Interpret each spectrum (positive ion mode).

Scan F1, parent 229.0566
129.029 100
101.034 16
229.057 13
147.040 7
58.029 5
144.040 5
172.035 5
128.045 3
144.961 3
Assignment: C7H9N4O5+; most likely C7H8N4O5 as [M+H]+. No structure assigned. Retention 7.7 min.
Peak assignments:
  58.029 C2H4NO+ (C5H5N3O4 lost)
  101.034 C3H5N2O2+ (C4H4N2O3 lost)
  129.029 C4H5N2O3+ (C3H4N2O2 lost)
  144.040 C4H6N3O3+ (C3H3NO2 lost)
  147.040 C4H7N2O4+ (C3H2N2O lost)
  172.035 C5H6N3O4+ (C2H3NO lost)
  229.057 precursor

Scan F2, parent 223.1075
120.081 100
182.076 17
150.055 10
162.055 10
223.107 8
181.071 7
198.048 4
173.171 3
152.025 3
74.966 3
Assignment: C11H15N2O3+; most likely C11H14N2O3 as [M+H]+. No structure assigned. Retention 7.7 min.
Chance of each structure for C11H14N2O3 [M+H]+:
  0.06 Glycyl-phenylalanine, NCC(=O)NC(Cc1ccccc1)C(=O)O
  0.04 Cc1cc(N)c(C)c(C(=O)NCC(=O)O)c1 (in silico)
  0.90 not listed
Peak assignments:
  120.081 C8H10N+ (C3H5NO3 lost)
  150.055 C8H8NO2+ (C3H7NO lost)
  162.055 C9H8NO2+ (C2H7NO lost)
  223.107 precursor

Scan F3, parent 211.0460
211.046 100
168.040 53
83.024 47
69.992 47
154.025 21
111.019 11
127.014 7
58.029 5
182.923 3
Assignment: C7H7N4O4+; most likely C7H6N4O4 as [M+H]+. No structure assigned. Retention 7.7 min.
Chance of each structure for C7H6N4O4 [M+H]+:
  0.32 Cn1c(=O)[nH]c2c(=O)[nH]c(=O)[nH]c2c1=O
  0.04 1-methyl-5,8-dihydropteridine-2,4,6,7-tetrone, Cn1c(=O)[nH]c(=O)c2[nH]c(=O)c(=O)[nH]c21
  0.64 not listed
Peak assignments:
  58.029 C2H4NO+ (C5H3N3O3 lost)
  69.992 C2NO2+ (C5H7N3O2 lost)
  83.024 C3H3N2O+ (C4H4N2O3 lost)
  111.019 C4H3N2O2+ (C3H4N2O2 lost)
  127.014 C4H3N2O3+ (C3H4N2O lost)
  154.025 C5H4N3O3+ (C2H3NO lost)
  168.040 C6H6N3O3+ (HNCO lost)
  211.046 precursor

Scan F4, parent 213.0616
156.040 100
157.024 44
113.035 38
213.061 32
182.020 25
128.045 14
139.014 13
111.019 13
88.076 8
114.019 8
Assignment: C7H9N4O4+; most likely C7H8N4O4 as [M+H]+. No structure assigned. Retention 7.7 min.
Peak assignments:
  111.019 C4H3N2O2+ (C3H6N2O2 lost)
  113.035 C4H5N2O2+ (C3H4N2O2 lost)
  114.019 C4H4NO3+ (C3H5N3O lost)
  128.045 C4H6N3O2+ (C3H3NO2 lost)
  139.014 C5H3N2O3+ (C2H6N2O lost)
  156.040 C5H6N3O3+ (C2H3NO lost)
  157.024 C5H5N2O4+ (C2H4N2 lost)
  182.020 C6H4N3O4+ (CH5N lost)
  213.061 precursor

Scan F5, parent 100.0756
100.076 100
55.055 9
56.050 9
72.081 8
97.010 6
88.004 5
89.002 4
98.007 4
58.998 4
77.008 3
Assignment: Composition C5H10NO+; not identified further. Retention 7.7 min.
Chance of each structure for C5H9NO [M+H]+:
  0.18 butan-2-one cyanohydrin, CCC(C)(O)C#N
  0.82 not listed
Peak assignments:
  55.055 C4H7+ (CH3NO lost)
  56.050 C3H6N+ (C2H4O lost)
  72.081 C4H10N+ (CO lost)
  100.076 precursor

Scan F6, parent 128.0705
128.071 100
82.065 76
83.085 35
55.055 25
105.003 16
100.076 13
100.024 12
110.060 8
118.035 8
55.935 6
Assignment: Composition C6H10NO2+; not identified further. Likely class: Carboxylic acids and derivatives. Retention 7.8 min.
Peak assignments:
  55.055 C4H7+ (C2H3NO2 lost)
  82.065 C5H8N+ (CH2O2 lost)
  100.076 C5H10NO+ (CO lost)
  110.060 C6H8NO+ (H2O lost)
  128.071 precursor

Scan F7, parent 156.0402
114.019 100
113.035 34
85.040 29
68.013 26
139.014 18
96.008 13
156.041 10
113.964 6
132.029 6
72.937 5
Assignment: Composition C5H6N3O3+; not identified further. Retention 7.8 min.
Peak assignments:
  68.013 C3H2NO+ (C2H4N2O2 lost)
  85.040 C3H5N2O+ (C2HNO2 lost)
  96.008 C4H2NO2+ (CH4N2O lost)
  113.035 C4H5N2O2+ (HNCO lost)
  114.019 C4H4NO3+ (CH2N2 lost)
  139.014 C5H3N2O3+ (NH3 lost)
  156.041 precursor

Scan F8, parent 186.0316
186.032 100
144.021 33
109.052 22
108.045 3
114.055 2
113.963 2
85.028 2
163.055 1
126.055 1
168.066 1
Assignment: C8H9ClNO2+; most likely C8H8ClNO2 as [M+H]+. No structure assigned. Retention 7.8 min.
Chance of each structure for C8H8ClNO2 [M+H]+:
  0.26 N-(3-chloro-4-hydroxyphenyl)acetamide, CC(=O)Nc1ccc(O)c(Cl)c1
  0.74 not listed
Peak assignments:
  85.028 C4H5O2+ (C4H4ClN lost)
  108.045 C6H6NO+ (C2H3ClO lost)
  109.052 C6H7NO+•
  114.055 C5H8NO2+ (C3HCl lost)
  126.055 C6H8NO2+ (C2HCl lost)
  144.021 C6H7ClNO+ (C2H2O lost)
  186.032 precursor

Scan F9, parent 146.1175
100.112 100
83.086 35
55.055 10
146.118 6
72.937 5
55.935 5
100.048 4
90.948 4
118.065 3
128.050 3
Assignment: Composition C7H16NO2+; not identified further. Retention 7.8 min.
Peak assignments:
  55.055 C4H7+ (C3H9NO2 lost)
  83.086 C6H11+ (CH5NO2 lost)
  100.112 C6H14N+ (CH2O2 lost)
  146.118 precursor

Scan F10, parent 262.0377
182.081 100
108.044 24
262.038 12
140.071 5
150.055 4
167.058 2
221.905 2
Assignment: C9H12NO6S+; most likely C9H11NO6S as [M+H]+. No structure assigned. Retention 7.8 min.
Chance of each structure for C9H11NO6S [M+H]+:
  0.44 (4-acetamido-2-methoxyphenyl) hydrogen sulfate, COc1cc(NC(C)=O)ccc1OS(=O)(=O)O
  0.08 COc1ccc(NC(C)=O)cc1OS(=O)(=O)O (in silico)
  0.48 not listed
Peak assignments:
  108.044 C6H6NO+ (C3H6O5S lost)
  140.071 C7H10NO2+ (C2H2O4S lost)
  182.081 C9H12NO3+ (SO3 lost)
  262.038 precursor

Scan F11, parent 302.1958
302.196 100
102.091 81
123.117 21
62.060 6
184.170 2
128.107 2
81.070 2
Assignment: Composition C15H28NO5+; not identified further. Retention 7.8 min.
Peak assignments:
  62.060 C2H8NO+
  102.091 C5H12NO+
  123.117 C9H15+ (C6H13NO5 lost)
  302.196 precursor

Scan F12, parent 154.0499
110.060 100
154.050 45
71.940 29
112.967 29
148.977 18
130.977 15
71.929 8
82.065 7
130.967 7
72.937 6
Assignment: Composition C7H8NO3+; not identified further. This ion alone may not settle the call. Retention 7.8 min.
Peak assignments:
  82.065 C5H8N+ (C2O3 lost)
  110.060 C6H8NO+ (CO2 lost)
  154.050 precursor

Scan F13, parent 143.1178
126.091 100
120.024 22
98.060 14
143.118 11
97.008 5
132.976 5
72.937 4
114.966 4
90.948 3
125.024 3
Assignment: Composition C7H15N2O+; not identified further. Retention 7.9 min.
Chance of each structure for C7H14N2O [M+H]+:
  0.08 N-(3-aminopropyl)-2-methylprop-2-enamide, C=C(C)C(=O)NCCCN
  0.06 N-(3-aminopropyl)cyclopropanecarboxamide, NCCCNC(=O)C1CC1
  0.86 not listed
Peak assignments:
  98.060 C5H8NO+ (C2H7N lost)
  126.091 C7H12NO+ (NH3 lost)
  143.118 precursor

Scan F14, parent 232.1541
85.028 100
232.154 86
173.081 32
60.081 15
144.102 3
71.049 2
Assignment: CAR 4:0, C11H22NO4, [M]+ (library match). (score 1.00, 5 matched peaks). Retention 7.9 min.
Peak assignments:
  60.081 C3H10N+ (C8H12O4 lost)
  71.049 C4H7O+ (C7H15NO3 lost)
  85.028 C4H5O2+ (C7H17NO2 lost)
  144.102 C7H14NO2+ (C4H8O2 lost)
  173.081 C8H13O4+ (C3H9N lost)
  232.154 precursor

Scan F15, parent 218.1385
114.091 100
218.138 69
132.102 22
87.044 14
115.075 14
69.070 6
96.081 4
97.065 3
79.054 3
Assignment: Composition C10H20NO4+; not identified further. Retention 8.0 min.
Peak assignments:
  69.070 C5H9+ (C5H11NO4 lost)
  87.044 C4H7O2+ (C6H13NO2 lost)
  96.081 C6H10N+ (C4H10O4 lost)
  114.091 C6H12NO+ (C4H8O3 lost)
  115.075 C6H11O2+ (C4H9NO2 lost)
  132.102 C6H14NO2+ (C4H6O2 lost)
  218.138 precursor

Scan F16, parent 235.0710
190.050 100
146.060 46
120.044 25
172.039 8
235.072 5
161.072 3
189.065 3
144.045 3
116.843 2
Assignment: Composition C11H11N2O4+; not identified further. Retention 8.0 min.
Chance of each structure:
  0.14 2-[(2-aminobenzoyl)amino]butanedioic acid, Nc1ccccc1C(=O)NC(CC(=O)O)C(=O)O as [M+H-H2O]+
  0.03 O=C(O)CC1NC(=O)c2ccccc2NC1=O as [M+H]+
  0.83 not listed
Peak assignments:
  120.044 C7H6NO+ (C4H5NO3 lost)
  146.060 C9H8NO+ (C2H3NO3 lost)
  172.039 C10H6NO2+ (CH5NO2 lost)
  190.050 C10H8NO3+ (CH3NO lost)
  235.072 precursor

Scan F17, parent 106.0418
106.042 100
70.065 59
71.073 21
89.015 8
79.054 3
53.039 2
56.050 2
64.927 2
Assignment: C4H9ClN+; most likely C4H8ClN as [M+H]+. No structure assigned. Retention 8.1 min.
Chance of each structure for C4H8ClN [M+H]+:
  0.20 1-chlorobutan-2-imine, CCC(=N)CCl
  0.20 3-chlorobut-2-en-2-amine, CC(N)=C(C)Cl
  0.07 3-chloro-2-methylprop-1-en-1-amine, CC(=CN)CCl
  0.05 1-chloro-2-methylprop-1-en-1-amine, CC(C)=C(N)Cl
  0.48 not listed
Peak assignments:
  70.065 C4H8N+ (HCl lost)
  89.015 C4H6Cl+ (NH3 lost)
  106.042 precursor

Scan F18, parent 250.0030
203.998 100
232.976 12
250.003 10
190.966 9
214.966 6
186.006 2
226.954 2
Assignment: C9H10Cl2NO3+; most likely C9H9Cl2NO3 as [M+H]+. No structure assigned. Retention 8.1 min.
Chance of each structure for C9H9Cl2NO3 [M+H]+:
  0.60 NC(Cc1cc(Cl)c(O)c(Cl)c1)C(=O)O
  0.05 2-amino-3-(2,6-dichloro-4-hydroxyphenyl)propanoic acid, NC(Cc1c(Cl)cc(O)cc1Cl)C(=O)O
  0.35 not listed
Peak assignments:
  190.966 C7H5Cl2O2+ (C2H5NO lost)
  203.998 C8H8Cl2NO+ (CH2O2 lost)
  214.966 C9H5Cl2O2+ (H2O + NH3 lost)
  232.976 C9H7Cl2O3+ (NH3 lost)
  250.003 precursor

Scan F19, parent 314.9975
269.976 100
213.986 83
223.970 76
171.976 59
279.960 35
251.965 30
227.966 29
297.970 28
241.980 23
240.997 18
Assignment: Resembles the [M+H]+ spectrum of Formylkynurenine (NC(CC(=O)c1ccccc1NC=O)C(=O)O, m/z 237.0870); the precursor differs by +Br -H. (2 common, 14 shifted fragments) Ion C11H12BrN2O4+, neutral C11H11BrN2O4. Suggests a brominated form. Treat the relationship as a lead only. Retention 8.1 min.
Peak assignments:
  171.976 C6H7BrN+ (C5H5NO4 lost)
  213.986 C8H9BrNO+ (C3H3NO3 lost)
  223.970 C9H7BrNO+ (C2H5NO3 lost)
  227.966 C8H7BrNO2+ (C3H5NO2 lost)
  240.997 C9H10BrN2O+ (C2H2O3 lost)
  241.980 C9H9BrNO2+ (C2H3NO2 lost)
  251.965 C10H7BrNO2+ (CH5NO2 lost)
  269.976 C10H9BrNO3+ (CH3NO lost)
  279.960 C11H7BrNO3+ (H2O + NH3 lost)
  297.970 C11H9BrNO4+ (NH3 lost)

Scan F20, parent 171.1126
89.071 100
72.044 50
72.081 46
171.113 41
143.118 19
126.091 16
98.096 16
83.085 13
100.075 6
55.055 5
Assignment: Composition C8H15N2O2+; not identified further. Retention 8.1 min.
Peak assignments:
  55.055 C4H7+ (C4H8N2O2 lost)
  72.044 C3H6NO+ (C5H9NO lost)
  72.081 C4H10N+ (C4H5NO2 lost)
  83.085 C6H11+ (C2H4N2O2 lost)
  89.071 C3H9N2O+ (C5H6O lost)
  98.096 C6H12N+ (C2H3NO2 lost)
  100.075 C5H10NO+ (C3H5NO lost)
  126.091 C7H12NO+ (CH3NO lost)
  143.118 C7H15N2O+ (CO lost)
  171.113 precursor

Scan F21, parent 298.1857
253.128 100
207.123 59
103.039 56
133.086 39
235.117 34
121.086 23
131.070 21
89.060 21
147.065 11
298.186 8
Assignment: C12H28NO7+; most likely C12H24O7 as [M+NH4]+. No structure assigned. Retention 8.2 min.
Chance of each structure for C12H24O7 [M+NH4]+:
  0.48 CCOC(=O)COCCOCCOCCOCCO
  0.52 not listed
Peak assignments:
  89.060 C4H9O2+
  103.039 C4H7O3+ (C8H21NO4 lost)
  121.086 C5H13O3+ (C7H15NO4 lost)
  131.070 C6H11O3+ (C6H17NO4 lost)
  133.086 C6H13O3+ (C6H15NO4 lost)
  147.065 C6H11O4+ (C6H17NO3 lost)
  207.123 C9H19O5+ (C3H9NO2 lost)
  235.117 C10H19O6+ (C2H9NO lost)
  253.128 C10H21O7+ (C2H7N lost)
  298.186 precursor

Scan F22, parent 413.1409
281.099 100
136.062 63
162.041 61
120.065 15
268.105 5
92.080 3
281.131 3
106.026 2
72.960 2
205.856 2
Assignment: C15H20N6O8, [M+H]+: N6-Threonylcarbamoyladenosine or an isomer (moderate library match). CC(O)C(NC(=O)Nc1ncnc2c1ncn2C1OC(CO)C(O)C1O)C(=O)O. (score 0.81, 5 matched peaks). Retention 8.2 min.
Peak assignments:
  120.065 C4H10NO3+
  136.062 C5H6N5+
  162.041 C6H4N5O+
  281.099 C10H13N6O4+ (C5H8O4 lost)

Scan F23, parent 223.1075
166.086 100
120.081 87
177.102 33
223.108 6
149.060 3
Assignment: Glycyl-phenylalanine, NCC(=O)NC(Cc1ccccc1)C(=O)O or a close isomer (C11H14N2O3, [M+H]+). Retention 8.2 min.
Chance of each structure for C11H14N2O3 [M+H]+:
  0.93 Glycyl-phenylalanine, NCC(=O)NC(Cc1ccccc1)C(=O)O
  0.07 not listed
Peak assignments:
  120.081 C8H10N+ (C3H5NO3 lost)
  166.086 C9H12NO2+ (C2H3NO lost)
  177.102 C10H13N2O+ (CH2O2 lost)
  223.108 precursor

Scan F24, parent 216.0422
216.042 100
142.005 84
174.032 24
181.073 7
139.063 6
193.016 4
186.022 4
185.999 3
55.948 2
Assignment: C9H11ClNO3+; most likely C9H10ClNO3 as [M+H]+. No structure assigned. Likely class: Phenols. Retention 8.2 min.
Chance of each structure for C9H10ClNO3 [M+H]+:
  0.05 N-(3-chloro-4-hydroxy-5-methoxyphenyl)acetamide, COc1cc(NC(C)=O)cc(Cl)c1O (in silico)
  0.05 COc1cc(NC(C)=O)c(Cl)cc1O (in silico)
  0.90 not listed
Peak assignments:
  142.005 C6H5ClNO+ (C3H6O2 lost)
  174.032 C7H9ClNO2+ (C2H2O lost)
  216.042 precursor

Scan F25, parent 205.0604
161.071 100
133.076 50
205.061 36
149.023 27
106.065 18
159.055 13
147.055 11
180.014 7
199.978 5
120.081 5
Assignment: Composition C10H9N2O3+; not identified further. Retention 8.2 min.
Chance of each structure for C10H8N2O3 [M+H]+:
  0.45 2-(2-oxoquinoxalin-1-yl)acetic acid, O=C(O)Cn1c(=O)cnc2ccccc21
  0.08 3a,5-dihydro-3H-[1,3]oxazolo[3,4-a]quinoxaline-1,4-dione, O=C1Nc2ccccc2N2C(=O)OCC12
  0.47 not listed
Peak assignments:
  106.065 C7H8N+ (C3HNO3 lost)
  133.076 C8H9N2+ (C2O3 lost)
  147.055 C8H7N2O+ (C2H2O2 lost)
  149.023 C8H5O3+ (C2H4N2 lost)
  159.055 C9H7N2O+ (CH2O2 lost)
  161.071 C9H9N2O+ (CO2 lost)
  205.061 precursor

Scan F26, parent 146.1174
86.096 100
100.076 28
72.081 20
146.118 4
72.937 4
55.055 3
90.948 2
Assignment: Composition C7H16NO2+; not identified further. Retention 8.2 min.
Peak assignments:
  72.081 C4H10N+ (C3H6O2 lost)
  86.096 C5H12N+ (C2H4O2 lost)
  100.076 C5H10NO+ (C2H6O lost)
  146.118 precursor

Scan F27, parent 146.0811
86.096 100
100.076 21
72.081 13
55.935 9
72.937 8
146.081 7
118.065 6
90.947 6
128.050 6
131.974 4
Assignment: C6H12NO3+; most likely C6H11NO3 as [M+H]+. No structure assigned. Retention 8.3 min.
Chance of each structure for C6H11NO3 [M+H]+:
  0.09 3-amino-4-methyl-2-oxopentanoic acid, CC(C)C(N)C(=O)C(=O)O
  0.08 2-formamido-3-methylbutanoic acid, CC(C)C(NC=O)C(=O)O
  0.83 not listed
Peak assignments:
  72.081 C4H10N+ (C2H2O3 lost)
  100.076 C5H10NO+ (CH2O2 lost)
  146.081 precursor

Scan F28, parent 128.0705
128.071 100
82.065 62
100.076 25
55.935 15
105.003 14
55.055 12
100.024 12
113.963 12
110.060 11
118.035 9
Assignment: Composition C6H10NO2+; not identified further. Retention 8.3 min.
Peak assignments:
  55.055 C4H7+ (C2H3NO2 lost)
  82.065 C5H8N+ (CH2O2 lost)
  100.076 C5H10NO+ (CO lost)
  110.060 C6H8NO+ (H2O lost)
  128.071 precursor

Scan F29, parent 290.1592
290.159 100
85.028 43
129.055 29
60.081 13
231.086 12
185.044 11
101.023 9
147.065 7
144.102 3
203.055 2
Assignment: [M+H]+ of CAR 6:1;O2, C13H23NO6 (rule-based lipid annotation). Retention 8.3 min.
Peak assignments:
  60.081 C3H10N+
  85.028 C4H5O2+
  101.023 C4H5O3+ (C9H19NO3 lost)
  129.055 C6H9O3+ (C7H15NO3 lost)
  144.102 C7H14NO2+ (C6H10O4 lost)
  147.065 C6H11O4+ (C7H13NO2 lost)
  231.086 C10H15O6+ (C3H9N lost)
  290.159 precursor

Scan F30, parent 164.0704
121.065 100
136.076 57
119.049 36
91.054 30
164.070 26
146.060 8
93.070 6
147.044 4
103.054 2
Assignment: Composition C9H10NO2+; not identified further. May be an in-source fragment. Retention 8.3 min.
Peak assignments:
  91.054 C7H7+ (C2H3NO2 lost)
  93.070 C7H9+ (C2HNO2 lost)
  119.049 C8H7O+ (CH3NO lost)
  121.065 C8H9O+ (HNCO lost)
  136.076 C8H10NO+ (CO lost)
  146.060 C9H8NO+ (H2O lost)
  147.044 C9H7O2+ (NH3 lost)
  164.070 precursor

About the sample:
Organism or sample type: Homo sapiens
Material: plasma
Method: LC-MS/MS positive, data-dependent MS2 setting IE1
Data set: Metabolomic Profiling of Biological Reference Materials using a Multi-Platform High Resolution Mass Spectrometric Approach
